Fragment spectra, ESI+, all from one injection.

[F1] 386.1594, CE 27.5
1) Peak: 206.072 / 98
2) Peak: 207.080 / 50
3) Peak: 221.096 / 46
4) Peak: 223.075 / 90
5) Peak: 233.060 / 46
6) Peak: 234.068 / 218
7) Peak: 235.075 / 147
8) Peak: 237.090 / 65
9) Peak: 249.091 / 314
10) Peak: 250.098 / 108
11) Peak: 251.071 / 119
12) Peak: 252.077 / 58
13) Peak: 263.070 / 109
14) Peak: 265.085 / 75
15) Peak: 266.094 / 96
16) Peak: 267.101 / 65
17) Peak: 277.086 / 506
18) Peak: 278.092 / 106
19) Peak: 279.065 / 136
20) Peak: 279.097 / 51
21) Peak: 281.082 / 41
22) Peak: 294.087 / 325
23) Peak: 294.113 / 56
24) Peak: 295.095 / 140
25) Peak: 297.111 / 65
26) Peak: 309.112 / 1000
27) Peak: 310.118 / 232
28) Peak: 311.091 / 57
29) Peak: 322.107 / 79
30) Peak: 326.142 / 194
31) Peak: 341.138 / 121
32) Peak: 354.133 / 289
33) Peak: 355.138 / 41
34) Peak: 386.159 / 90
Ion C21H24NO6+, likely [M+H]+ of C21H23NO6; structure open.
Peak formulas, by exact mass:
221.096 C16H13O+ (loss of C5H11NO5)
223.075 C15H11O2+ (loss of C6H13NO4)
234.068 C16H10O2+•
235.075 C16H11O2+ (loss of C5H13NO4)
249.091 C17H13O2+ (loss of C4H11NO4)
251.071 C16H11O3+ (loss of C5H13NO3)
265.085 C17H13O3+ (loss of C4H11NO3)
267.101 C17H15O3+ (loss of C4H9NO3)
277.086 C18H13O3+ (loss of C3H11NO3)
294.113 C18H16NO3+ (loss of C3H8O3)
297.111 C18H17O4+ (loss of C3H7NO2)
309.112 C19H17O4+ (loss of C2H7NO2)
311.091 C18H15O5+ (loss of C3H9NO)
322.107 C19H16NO4+ (loss of C2H8O2)
341.138 C20H21O5+ (loss of CH3NO)
354.133 C20H20NO5+ (loss of CH4O)
386.159 precursor

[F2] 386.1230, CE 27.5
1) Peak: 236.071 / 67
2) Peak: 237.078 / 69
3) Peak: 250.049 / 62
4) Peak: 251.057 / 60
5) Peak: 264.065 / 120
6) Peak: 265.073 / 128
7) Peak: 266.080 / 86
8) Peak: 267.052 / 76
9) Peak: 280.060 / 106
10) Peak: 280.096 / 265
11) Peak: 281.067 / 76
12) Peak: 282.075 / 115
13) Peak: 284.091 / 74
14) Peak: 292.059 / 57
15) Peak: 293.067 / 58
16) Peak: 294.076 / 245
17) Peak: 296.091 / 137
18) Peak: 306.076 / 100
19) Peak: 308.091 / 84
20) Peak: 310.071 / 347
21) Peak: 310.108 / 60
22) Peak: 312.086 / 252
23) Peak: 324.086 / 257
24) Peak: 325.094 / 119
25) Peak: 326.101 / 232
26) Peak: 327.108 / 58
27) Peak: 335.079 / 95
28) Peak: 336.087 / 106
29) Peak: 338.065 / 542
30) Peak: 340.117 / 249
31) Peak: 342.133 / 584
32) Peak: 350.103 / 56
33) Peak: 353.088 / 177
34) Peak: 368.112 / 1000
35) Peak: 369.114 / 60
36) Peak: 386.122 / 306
Ion C20H20NO7+, likely [M+H]+ of C20H19NO7; structure open.
Peak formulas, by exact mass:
236.071 C15H10NO2+ (loss of C5H10O5)
250.049 C15H8NO3+ (loss of C5H12O4)
264.065 C16H10NO3+ (loss of C4H10O4)
265.073 C16H11NO3+•
280.060 C16H10NO4+ (loss of C4H10O3)
280.096 C17H14NO3+ (loss of C3H6O4)
282.075 C13H14O7+•
284.091 C16H14NO4+ (loss of C4H6O3)
294.076 C17H12NO4+ (loss of C3H8O3)
296.091 C17H14NO4+ (loss of C3H6O3)
306.076 C18H12NO4+ (loss of C2H8O3)
308.091 C18H14NO4+ (loss of C2H6O3)
310.071 C17H12NO5+ (loss of C3H8O2)
310.108 C18H16NO4+ (loss of C2H4O3)
312.086 C17H14NO5+ (loss of C3H6O2)
324.086 C18H14NO5+ (loss of C2H6O2)
325.094 C18H15NO5+•
326.101 C18H16NO5+ (loss of C2H4O2)
336.087 C19H14NO5+ (loss of CH6O2)
338.065 C18H12NO6+ (loss of C2H8O)
340.117 C19H18NO5+ (loss of CH2O2)
342.133 C19H20NO5+ (loss of CO2)
350.103 C20H16NO5+ (loss of 2 H2O)
353.088 C19H15NO6+•
368.112 C20H18NO6+ (loss of H2O)
386.122 precursor

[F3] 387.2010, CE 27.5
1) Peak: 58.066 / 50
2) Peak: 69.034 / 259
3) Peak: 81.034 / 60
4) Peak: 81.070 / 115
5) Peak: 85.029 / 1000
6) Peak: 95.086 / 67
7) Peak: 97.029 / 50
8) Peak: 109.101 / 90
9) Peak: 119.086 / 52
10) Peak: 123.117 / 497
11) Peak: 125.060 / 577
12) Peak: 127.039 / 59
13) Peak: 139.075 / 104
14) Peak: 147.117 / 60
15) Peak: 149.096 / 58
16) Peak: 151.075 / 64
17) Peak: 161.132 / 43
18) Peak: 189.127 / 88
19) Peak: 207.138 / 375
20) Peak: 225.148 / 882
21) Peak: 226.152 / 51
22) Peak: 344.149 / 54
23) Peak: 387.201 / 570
Ion C19H31O8+, likely [M+H]+ of C19H30O8; structure open.
Ranked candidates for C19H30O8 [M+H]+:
CC(=O)C=C(O)C1=C(C)CC(OC2OC(CO)C(O)C(O)C2O)CC1(C)C (16%)
CC(=O)C=CC12OC1(C)CC(OC1OC(CO)C(O)C(O)C1O)CC2(C)C (4%)
something else (80%)
Peak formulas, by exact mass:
69.034 C4H5O+
81.034 C5H5O+
81.070 C6H9+
85.029 C4H5O2+
95.086 C7H11+
97.029 C5H5O2+
109.101 C8H13+
119.086 C9H11+
123.117 C9H15+
125.060 C7H9O2+
127.039 C6H7O3+
139.075 C8H11O2+
147.117 C11H15+
149.096 C10H13O+
151.075 C9H11O2+
161.132 C12H17+
189.127 C13H17O+ (loss of C6H14O7)
207.138 C13H19O2+ (loss of C6H12O6)
225.148 C13H21O3+ (loss of C6H10O5)
387.201 precursor

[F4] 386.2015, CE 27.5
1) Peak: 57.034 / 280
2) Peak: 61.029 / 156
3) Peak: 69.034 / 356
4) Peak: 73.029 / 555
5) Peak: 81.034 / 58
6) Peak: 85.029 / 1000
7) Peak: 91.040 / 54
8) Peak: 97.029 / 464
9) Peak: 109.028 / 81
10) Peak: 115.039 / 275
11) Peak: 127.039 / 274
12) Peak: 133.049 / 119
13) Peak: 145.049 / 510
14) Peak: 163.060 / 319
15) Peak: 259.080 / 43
Ion C15H32NO10+, likely [M+NH4]+ of C15H28O10; structure open.
Ranked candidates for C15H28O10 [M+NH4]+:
CCCCOC1OC(COC2OCC(O)C(O)C2O)C(O)C(O)C1O (in silico) (7%)
CCC(C)OC1OC(COC2OCC(O)C(O)C2O)C(O)C(O)C1O (in silico) (5%)
CC(C)COC1OC(COC2OCC(O)C(O)C2O)C(O)C(O)C1O (in silico) (4%)
something else (84%)
Peak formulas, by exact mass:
57.034 C3H5O+
61.029 C2H5O2+
69.034 C4H5O+
73.029 C3H5O2+
81.034 C5H5O+
85.029 C4H5O2+
91.040 C3H7O3+
97.029 C5H5O2+
109.028 C6H5O2+
115.039 C5H7O3+
127.039 C6H7O3+
133.049 C5H9O4+
145.049 C6H9O4+
163.060 C6H11O5+

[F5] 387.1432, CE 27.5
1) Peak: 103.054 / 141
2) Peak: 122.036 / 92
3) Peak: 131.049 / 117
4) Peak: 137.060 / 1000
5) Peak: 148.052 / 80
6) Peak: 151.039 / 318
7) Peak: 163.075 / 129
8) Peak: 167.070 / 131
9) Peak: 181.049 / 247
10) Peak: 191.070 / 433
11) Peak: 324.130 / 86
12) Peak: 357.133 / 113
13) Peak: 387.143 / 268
Ion formula C21H23O7+; adduct and structure open.
Peak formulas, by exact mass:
103.054 C8H7+
131.049 C9H7O+
137.060 C8H9O2+
151.039 C8H7O3+
163.075 C10H11O2+
167.070 C9H11O3+
181.049 C9H9O4+
191.070 C11H11O3+ (loss of C10H12O4)
357.133 C20H21O6+ (loss of CH2O)
387.143 precursor

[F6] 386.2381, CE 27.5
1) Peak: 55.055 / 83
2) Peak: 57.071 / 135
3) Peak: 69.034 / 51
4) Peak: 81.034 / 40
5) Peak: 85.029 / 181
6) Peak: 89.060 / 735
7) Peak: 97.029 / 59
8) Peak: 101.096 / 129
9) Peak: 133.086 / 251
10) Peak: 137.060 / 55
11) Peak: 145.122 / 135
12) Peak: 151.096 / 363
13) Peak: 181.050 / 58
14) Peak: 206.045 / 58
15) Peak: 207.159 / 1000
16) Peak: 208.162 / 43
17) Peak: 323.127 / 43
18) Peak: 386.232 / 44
Ion C16H36NO9+, likely [M+NH4]+ of C16H32O9; structure open. Class: Organooxygen compounds.
Ranked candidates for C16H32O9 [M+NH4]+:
CCCCOCCOCCOCCOC1OC(CO)C(O)C(O)C1O (in silico) (22%)
something else (78%)
Peak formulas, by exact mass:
55.055 C4H7+
57.071 C4H9+
69.034 C4H5O+
81.034 C5H5O+
85.029 C4H5O2+
89.060 C4H9O2+
97.029 C5H5O2+
101.096 C6H13O+
133.086 C6H13O3+
137.060 C8H9O2+
145.122 C8H17O2+
151.096 C6H15O4+
181.050 C9H9O4+
207.159 C10H23O4+ (loss of C6H13NO5)

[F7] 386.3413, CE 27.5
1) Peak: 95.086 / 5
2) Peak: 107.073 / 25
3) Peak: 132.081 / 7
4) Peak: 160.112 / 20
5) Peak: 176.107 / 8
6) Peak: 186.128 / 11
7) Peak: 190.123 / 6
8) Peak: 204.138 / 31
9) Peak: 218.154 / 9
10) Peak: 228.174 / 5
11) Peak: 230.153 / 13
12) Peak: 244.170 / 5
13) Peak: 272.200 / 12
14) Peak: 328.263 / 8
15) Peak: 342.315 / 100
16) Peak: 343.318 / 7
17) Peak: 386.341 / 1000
Ion formula probably C26H44NO+.
Peak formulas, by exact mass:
95.086 C7H11+
107.073 C7H9N+•
132.081 C9H10N+
160.112 C11H14N+
176.107 C11H14NO+
186.128 C13H16N+
190.123 C12H16NO+ (loss of C14H28)
204.138 C13H18NO+ (loss of C13H26)
218.154 C14H20NO+ (loss of C12H24)
228.174 C16H22N+ (loss of C10H22O)
230.153 C15H20NO+ (loss of C11H24)
244.170 C16H22NO+ (loss of C10H22)
272.200 C18H26NO+ (loss of C8H18)
328.263 C22H34NO+ (loss of C4H10)
342.315 C24H40N+ (loss of C2H4O)
386.341 precursor

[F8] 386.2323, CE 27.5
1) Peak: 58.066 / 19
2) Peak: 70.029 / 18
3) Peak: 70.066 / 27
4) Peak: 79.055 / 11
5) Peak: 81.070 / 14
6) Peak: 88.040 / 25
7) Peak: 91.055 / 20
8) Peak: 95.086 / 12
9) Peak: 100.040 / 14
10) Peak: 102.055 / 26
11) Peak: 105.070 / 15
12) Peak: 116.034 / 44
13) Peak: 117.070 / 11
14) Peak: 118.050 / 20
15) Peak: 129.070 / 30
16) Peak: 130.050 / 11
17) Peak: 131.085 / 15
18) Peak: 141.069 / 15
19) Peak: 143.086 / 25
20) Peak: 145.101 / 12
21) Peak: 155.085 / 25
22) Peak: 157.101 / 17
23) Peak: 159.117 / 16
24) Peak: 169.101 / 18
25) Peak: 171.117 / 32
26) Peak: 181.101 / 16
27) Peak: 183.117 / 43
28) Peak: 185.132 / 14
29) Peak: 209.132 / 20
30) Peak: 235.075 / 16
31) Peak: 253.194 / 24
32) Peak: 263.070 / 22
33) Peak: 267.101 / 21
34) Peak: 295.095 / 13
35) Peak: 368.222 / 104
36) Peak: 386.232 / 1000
Ion formula C23H32NO4+; adduct and structure open.
Peak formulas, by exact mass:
58.066 C3H8N+
70.029 C3H4NO+
70.066 C4H8N+
79.055 C6H7+
81.070 C6H9+
88.040 C3H6NO2+
91.055 C7H7+
95.086 C7H11+
100.040 C4H6NO2+
102.055 C4H8NO2+
105.070 C8H9+
116.034 C4H6NO3+
117.070 C9H9+
118.050 C4H8NO3+
129.070 C10H9+
130.050 C5H8NO3+
131.085 C10H11+
141.069 C11H9+
143.086 C11H11+
145.101 C11H13+
155.085 C12H11+
157.101 C12H13+
159.117 C12H15+
169.101 C13H13+
171.117 C13H15+
181.101 C14H13+
183.117 C14H15+
185.132 C14H17+
209.132 C16H17+ (loss of C7H15NO4)
368.222 C23H30NO3+ (loss of H2O)
386.232 precursor

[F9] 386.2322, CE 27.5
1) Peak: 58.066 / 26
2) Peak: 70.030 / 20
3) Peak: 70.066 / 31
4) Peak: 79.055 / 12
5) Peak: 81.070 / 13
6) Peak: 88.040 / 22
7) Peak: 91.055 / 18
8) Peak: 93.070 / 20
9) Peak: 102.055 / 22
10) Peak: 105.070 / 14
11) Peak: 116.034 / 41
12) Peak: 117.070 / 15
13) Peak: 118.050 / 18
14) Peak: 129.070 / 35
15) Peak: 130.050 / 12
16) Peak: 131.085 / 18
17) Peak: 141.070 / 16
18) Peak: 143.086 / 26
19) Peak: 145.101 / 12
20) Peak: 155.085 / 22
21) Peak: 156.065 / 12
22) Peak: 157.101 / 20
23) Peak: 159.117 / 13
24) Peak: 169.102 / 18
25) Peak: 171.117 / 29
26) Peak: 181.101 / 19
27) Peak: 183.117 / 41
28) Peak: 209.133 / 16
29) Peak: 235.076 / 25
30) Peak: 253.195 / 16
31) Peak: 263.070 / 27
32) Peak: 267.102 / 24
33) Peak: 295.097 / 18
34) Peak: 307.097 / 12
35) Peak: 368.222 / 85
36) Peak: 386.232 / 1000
Ion formula C23H32NO4+; adduct and structure open.
Peak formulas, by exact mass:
58.066 C3H8N+
70.030 C3H4NO+
70.066 C4H8N+
79.055 C6H7+
81.070 C6H9+
88.040 C3H6NO2+
91.055 C7H7+
93.070 C7H9+
102.055 C4H8NO2+
105.070 C8H9+
116.034 C4H6NO3+
117.070 C9H9+
118.050 C4H8NO3+
129.070 C10H9+
130.050 C5H8NO3+
131.085 C10H11+
141.070 C11H9+
143.086 C11H11+
145.101 C11H13+
155.085 C12H11+
156.065 C7H10NO3+
157.101 C12H13+
159.117 C12H15+
169.102 C13H13+
171.117 C13H15+
181.101 C14H13+
183.117 C14H15+
209.133 C16H17+ (loss of C7H15NO4)
253.195 C19H25+ (loss of C4H7NO4)
368.222 C23H30NO3+ (loss of H2O)
386.232 precursor

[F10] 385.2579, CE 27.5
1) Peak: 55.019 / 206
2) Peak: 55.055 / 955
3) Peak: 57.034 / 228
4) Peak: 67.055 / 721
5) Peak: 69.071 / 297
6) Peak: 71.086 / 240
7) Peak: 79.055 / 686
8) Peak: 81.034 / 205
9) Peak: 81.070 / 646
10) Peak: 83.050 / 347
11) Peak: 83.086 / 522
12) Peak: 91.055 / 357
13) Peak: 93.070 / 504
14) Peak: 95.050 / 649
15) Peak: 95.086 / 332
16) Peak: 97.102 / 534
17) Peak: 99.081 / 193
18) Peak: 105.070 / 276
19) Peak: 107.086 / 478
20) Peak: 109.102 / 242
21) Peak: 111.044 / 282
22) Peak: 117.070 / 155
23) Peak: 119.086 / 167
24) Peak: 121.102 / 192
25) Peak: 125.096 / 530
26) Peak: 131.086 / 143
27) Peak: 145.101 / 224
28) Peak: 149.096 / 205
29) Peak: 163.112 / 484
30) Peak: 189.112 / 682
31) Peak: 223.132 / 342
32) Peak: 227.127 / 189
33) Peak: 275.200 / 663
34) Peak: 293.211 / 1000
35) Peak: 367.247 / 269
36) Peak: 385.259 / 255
Ion formula C21H37O6+; adduct and structure open.
Peak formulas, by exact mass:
55.019 C3H3O+
55.055 C4H7+
57.034 C3H5O+
67.055 C5H7+
69.071 C5H9+
71.086 C5H11+
79.055 C6H7+
81.034 C5H5O+
81.070 C6H9+
83.050 C5H7O+
83.086 C6H11+
91.055 C7H7+
93.070 C7H9+
95.050 C6H7O+
95.086 C7H11+
97.102 C7H13+
99.081 C6H11O+
105.070 C8H9+
107.086 C8H11+
109.102 C8H13+
111.044 C6H7O2+
117.070 C9H9+
119.086 C9H11+
121.102 C9H13+
125.096 C8H13O+
131.086 C10H11+
145.101 C11H13+
149.096 C10H13O+
163.112 C11H15O+
189.112 C9H17O4+ (loss of C12H20O2)
223.132 C13H19O3+ (loss of C8H18O3)
227.127 C12H19O4+ (loss of C9H18O2)
275.200 C18H27O2+ (loss of C3H10O4)
293.211 C18H29O3+ (loss of C3H8O3)
367.247 C21H35O5+ (loss of H2O)
385.259 precursor

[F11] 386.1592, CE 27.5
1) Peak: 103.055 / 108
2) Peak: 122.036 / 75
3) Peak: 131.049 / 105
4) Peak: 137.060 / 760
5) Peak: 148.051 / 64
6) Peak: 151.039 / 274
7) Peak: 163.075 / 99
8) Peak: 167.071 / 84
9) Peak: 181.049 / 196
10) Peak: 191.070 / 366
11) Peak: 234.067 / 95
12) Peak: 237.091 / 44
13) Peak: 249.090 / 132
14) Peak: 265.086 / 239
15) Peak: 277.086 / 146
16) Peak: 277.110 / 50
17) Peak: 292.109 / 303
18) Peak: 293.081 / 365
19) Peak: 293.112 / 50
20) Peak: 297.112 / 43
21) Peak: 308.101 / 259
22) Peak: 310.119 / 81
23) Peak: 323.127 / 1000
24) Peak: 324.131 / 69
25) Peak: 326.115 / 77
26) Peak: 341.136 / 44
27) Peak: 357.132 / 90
Ion formula probably C21H24NO6+.
Peak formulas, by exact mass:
103.055 C8H7+
131.049 C9H7O+
137.060 C8H9O2+
151.039 C8H7O3+
163.075 C10H11O2+
167.071 C9H11O3+
181.049 C9H9O4+
191.070 C11H11O3+ (loss of C10H13NO3)
237.091 C16H13O2+ (loss of C5H11NO4)
265.086 C17H13O3+ (loss of C4H11NO3)
277.086 C18H13O3+ (loss of C3H11NO3)
292.109 C19H16O3+•
293.081 C18H13O4+ (loss of C3H11NO2)
297.112 C18H17O4+ (loss of C3H7NO2)
323.127 C20H19O4+ (loss of CH5NO2)
357.132 C20H21O6+ (loss of CH3N)

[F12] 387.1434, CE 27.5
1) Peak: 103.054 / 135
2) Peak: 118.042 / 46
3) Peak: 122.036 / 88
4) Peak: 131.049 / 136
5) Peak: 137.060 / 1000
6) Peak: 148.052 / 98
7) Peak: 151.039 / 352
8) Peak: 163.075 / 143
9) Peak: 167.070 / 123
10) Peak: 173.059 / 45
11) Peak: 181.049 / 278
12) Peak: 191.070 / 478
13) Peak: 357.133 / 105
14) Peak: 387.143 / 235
Ion formula C21H23O7+; adduct and structure open.
Peak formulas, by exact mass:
103.054 C8H7+
131.049 C9H7O+
137.060 C8H9O2+
151.039 C8H7O3+
163.075 C10H11O2+
167.070 C9H11O3+
173.059 C11H9O2+
181.049 C9H9O4+
191.070 C11H11O3+ (loss of C10H12O4)
357.133 C20H21O6+ (loss of CH2O)
387.143 precursor

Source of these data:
Study organism: Aconitum carmichaelii
Mass spectrometer: Q Exactive
Project: Reference metabolome of Aconitum carmichaelii, several tissues, redundant spectra removed
